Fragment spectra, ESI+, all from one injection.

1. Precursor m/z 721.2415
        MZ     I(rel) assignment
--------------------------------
    85.028         75  C4H5O2+
   105.018         53  C3H5O4+
   111.044         64  C6H7O2+
   127.039        100  C6H7O3+
   129.054         85  C6H9O3+
   145.049         93  C6H9O4+
   147.065         78 C6H11O4+
   231.050         78 C9H11O7+
   237.076         35 C12H13O5+
   239.092         63 C12H15O5+
   249.060         62 C9H13O8+
   255.086         29 C12H15O6+
   275.113         33 C12H19O7+
   293.123         46 C12H21O8+
-> C27H45O22+; most likely C27H44O22 as [M+H]+. No structure assigned. Class: Organooxygen compounds. It comes off at 304 s.

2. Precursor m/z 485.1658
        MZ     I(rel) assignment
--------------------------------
    85.028          4  C4H5O2+
   117.033          5   C8H5O+
   127.039          3
   137.057          3
   145.029         28  C9H5O2+
   149.058          5  C9H9O2+
   177.054        100 C10H9O3+
   178.057         12
   209.077          8
   231.066          3
-> Composition C22H29O12+; not identified further. It comes off at 311 s.

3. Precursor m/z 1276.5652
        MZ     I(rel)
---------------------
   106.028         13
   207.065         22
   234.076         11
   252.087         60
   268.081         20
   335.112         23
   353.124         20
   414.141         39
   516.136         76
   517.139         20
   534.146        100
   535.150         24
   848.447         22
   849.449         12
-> Unknown. It comes off at 313 s.

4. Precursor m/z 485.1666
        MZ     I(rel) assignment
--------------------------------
   117.034          5   C8H5O+
   137.060          3
   145.028         32  C9H5O2+
   149.060          4
   177.055        100 C10H9O3+
   178.057         11
-> Composition C22H29O12+; not identified further. It comes off at 314 s.

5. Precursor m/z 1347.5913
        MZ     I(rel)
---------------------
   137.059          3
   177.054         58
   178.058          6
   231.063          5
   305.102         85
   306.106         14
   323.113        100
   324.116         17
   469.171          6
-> No confident match or formula. It comes off at 320 s.

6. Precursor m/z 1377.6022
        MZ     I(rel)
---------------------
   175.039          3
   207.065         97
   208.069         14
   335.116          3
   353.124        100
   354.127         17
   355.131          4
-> Unassigned. It comes off at 325 s.

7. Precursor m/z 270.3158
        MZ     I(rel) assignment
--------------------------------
   109.067          1
   123.080          2
   184.207          2 C12H26N+ loss of C6H14
   186.221         31 C12H28N+ loss of C6H12
   187.223          2
   270.316        100 C18H40N+ precursor
-> Composition C18H40N+; not identified further. Class: Organonitrogen compounds. It comes off at 402 s.

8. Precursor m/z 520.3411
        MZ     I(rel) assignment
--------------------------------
    86.096          6  C5H12N+
   104.107         23 C5H14NO+
   124.999          7 C2H6O4P+
   184.073        100 C5H15NO4P+
   185.076          6
   502.330          3
   520.340         13 C26H51NO7P+ precursor
-> Fragments are those of a lysophosphatidylcholine. Mass fits LPC 18:2, C26H50NO7P, as [M+H]+. Double-bond position and branching are not determined. It comes off at 409 s.

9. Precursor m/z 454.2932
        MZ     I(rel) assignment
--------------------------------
    95.086          5   C7H11+
   109.100          4
   121.102          4
   123.041          4
   137.060          3
   155.006          5
   193.085          3
   197.076          3
   209.080          7 C11H13O4+
   239.238          4
   282.279         19 C18H36NO+
   313.274        100 C19H37O3+
   314.278         27
-> Level 3: LPE 16:0 | C21H44NO7P | [M+H]+. Branching and the place of the chain on the backbone are not determined. It comes off at 416 s.

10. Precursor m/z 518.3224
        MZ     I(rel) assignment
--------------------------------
    86.096          4  C5H12N+
   104.106         37 C5H14NO+
   146.981         18 C2H5NaO4P+
   184.073          4
   197.076          3
   209.081          3
   313.274         17 C19H37O3+
   314.278          6
   415.224          3
   459.249        100 C21H41NaO7P+ loss of C3H9N
   460.255         19
   461.258          4
   518.322         10 C24H50NNaO7P+ precursor
-> Level 3: C24H50NO7P | [M+Na]+ | LPC 16:0 or isomer. The spectrum gives chain length, not branching or attachment site. It comes off at 421 s.

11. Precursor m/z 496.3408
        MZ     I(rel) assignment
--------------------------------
    86.096          6  C5H12N+
   104.107         25 C5H14NO+
   124.999          8 C2H6O4P+
   184.073        100 C5H15NO4P+
   185.076          6
   313.273          5 C19H37O3+
   478.331          4 C24H49NO6P+ loss of H2O
   496.341         11 C24H51NO7P+ precursor
-> LPC 16:0, C24H50NO7P, [M+H]+; lysophosphatidylcholine by its class-specific fragments. The spectrum gives chain length, not branching or attachment site. It comes off at 422 s.

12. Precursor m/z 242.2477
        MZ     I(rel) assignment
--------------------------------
    88.075          6 C4H10NO+
   102.091          7 C5H12NO+
   116.108          3
   158.154          6 C9H20NO+ loss of C6H12
   172.169         96 C10H22NO+ loss of C5H10
   173.173          9
   186.185          9 C11H24NO+ loss of C4H8
   242.247        100 C15H32NO+ precursor
-> C15H32NO+; most likely C15H31NO as [M+H]+. No structure assigned. Class: Fatty Acyls. It comes off at 442 s.
Chance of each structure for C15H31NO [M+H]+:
0.12 N-pentyldecanamide, CCCCCCCCCC(=O)NCCCCC
0.08 N-(3-methylbutyl)decanamide, CCCCCCCCCC(=O)NCCC(C)C
0.06 CCCCCCCCCC(=O)NCC(C)CC (in silico)
0.04 8-methyl-N-pentylnonanamide, CCCCCNC(=O)CCCCCCC(C)C
0.70 other

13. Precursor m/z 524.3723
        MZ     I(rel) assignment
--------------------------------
    86.096          5  C5H12N+
   104.106         25 C5H14NO+
   125.000          4 C2H6O4P+
   184.073        100 C5H15NO4P+
   185.077          7
   341.306          4
   506.363          5
   524.373         17 C26H55NO7P+ precursor
-> LPC 18:0, C26H54NO7P, [M+H]+; lysophosphatidylcholine by its class-specific fragments. The spectrum gives chain length, not branching or attachment site. It comes off at 460 s.

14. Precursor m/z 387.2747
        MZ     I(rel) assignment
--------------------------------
    71.086         21   C5H11+
    81.070         38    C6H9+
    83.085         13   C6H11+
    85.102         38   C6H13+
    95.085         71   C7H11+
    97.028        100  C5H5O2+
    99.043         59  C5H7O2+
   109.102         42   C8H13+
   110.102         13
   123.042         16
   123.115         33   C9H15+
   127.040         30  C6H7O3+
   145.050         12  C6H9O4+
   243.232         13 C15H31O2+
-> Composition C21H39O6+; not identified further. It comes off at 465 s.

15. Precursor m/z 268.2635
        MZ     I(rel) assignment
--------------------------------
    69.071          6    C5H9+
    83.084         10   C6H11+
    97.100          8   C7H13+
   107.085          9   C8H11+
   109.101          7   C8H13+
   123.082         10
   156.173         10 C10H22N+
   161.095          7
   163.110         10
   170.188         12
   184.205          8 C12H26N+ loss of C5H8O
   186.221          7 C12H28N+ loss of C5H6O
   226.254        100 C15H32N+ loss of C2H2O
   227.257         15
-> Composition C17H34NO+; not identified further. It comes off at 475 s.
Chance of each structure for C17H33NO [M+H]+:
0.10 CCCCC=CCCCCCCCCCNC(C)=O (in silico)
0.90 other

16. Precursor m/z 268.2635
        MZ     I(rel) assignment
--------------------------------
    69.070          7    C5H9+
    83.086         11   C6H11+
    97.101         11   C7H13+
   111.116          3
   128.143          4
   142.158          6  C9H20N+
   156.174          8 C10H22N+
   170.190         13 C11H24N+ loss of C6H10O
   184.206          8 C12H26N+ loss of C5H8O
   212.201          3
   226.253        100 C15H32N+ loss of C2H2O
   227.256         15
   268.263         11 C17H34NO+ precursor
-> Composition C17H34NO+; not identified further. It comes off at 483 s.

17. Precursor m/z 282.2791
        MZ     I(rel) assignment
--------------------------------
    69.069         14    C5H9+
    83.086          5   C6H11+
   123.081          7  C8H11O+
   137.096          5  C9H13O+
   142.158          5  C9H20N+
   156.173          8 C10H22N+
   170.187          6
   184.205         10 C12H26N+ loss of C6H10O
   209.080          5
   226.215          5 C14H28NO+ loss of C4H8
   240.233          4 C15H30NO+ loss of C3H6
   240.268        100 C16H34N+ loss of C2H2O
   241.270         24
   282.277         13 C18H36NO+ precursor
-> Composition C18H36NO+; not identified further. It comes off at 496 s.
Chance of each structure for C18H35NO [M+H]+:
0.16 CCCCCCC=CCCCCCCCCNC(C)=O (in silico)
0.84 other

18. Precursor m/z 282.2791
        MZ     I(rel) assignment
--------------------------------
    69.071          4
    83.086         12   C6H11+
    97.102          7
   123.081          5  C8H11O+
   128.142          3
   142.158          4  C9H20N+
   156.174          7 C10H22N+
   184.204          5 C12H26N+ loss of C6H10O
   240.268        100 C16H34N+ loss of C2H2O
   241.273         20
   282.280         12 C18H36NO+ precursor
-> Composition C18H36NO+; not identified further. It comes off at 501 s.
Chance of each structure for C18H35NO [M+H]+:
0.16 CCCCCCC=CCCCCCCCCNC(C)=O (in silico)
0.84 other

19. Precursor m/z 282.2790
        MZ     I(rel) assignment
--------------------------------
    69.069          5    C5H9+
    83.086         10   C6H11+
    97.101          7   C7H13+
   111.117          4
   128.142          4
   142.158          5  C9H20N+
   156.175          6 C10H22N+
   170.191         10 C11H24N+
   184.206         11 C12H26N+ loss of C6H10O
   198.186          4
   198.221          7 C13H28N+ loss of C5H8O
   240.268        100 C16H34N+ loss of C2H2O
   241.272         14
   282.280         13 C18H36NO+ precursor
-> Composition C18H36NO+; not identified further. It comes off at 502 s.
Chance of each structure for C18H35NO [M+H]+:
0.16 CCCCCCC=CCCCCCCCCNC(C)=O (in silico)
0.84 other

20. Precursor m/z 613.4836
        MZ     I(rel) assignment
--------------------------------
    95.085         13   C7H11+
   109.100         13   C8H13+
   121.101         12   C9H13+
   133.101         14  C10H13+
   135.117         15  C10H15+
   147.116         14  C11H15+
   161.132         11  C12H17+
   173.131         13  C13H17+
   259.205         13 C18H27O+
   261.221         20 C18H29O+
   335.258         47 C21H35O3+
   337.274         14 C21H37O3+
   595.473         20 C39H63O4+ loss of H2O
   613.483        100 C39H65O5+ precursor
-> C39H65O5+; most likely C39H64O5 as [M+H]+. No structure assigned. It comes off at 567 s.

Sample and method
Study organism: Homo sapiens
MS platform: maXis
Sample: material: chili.pepper; extract: ethanol; method: C18 RP-UHPLC, positive polarity, Bruker maXis Impact
Project: CIAO C18-LC-MS/MS Positive Polarity
Tags: fecal, plasma, food
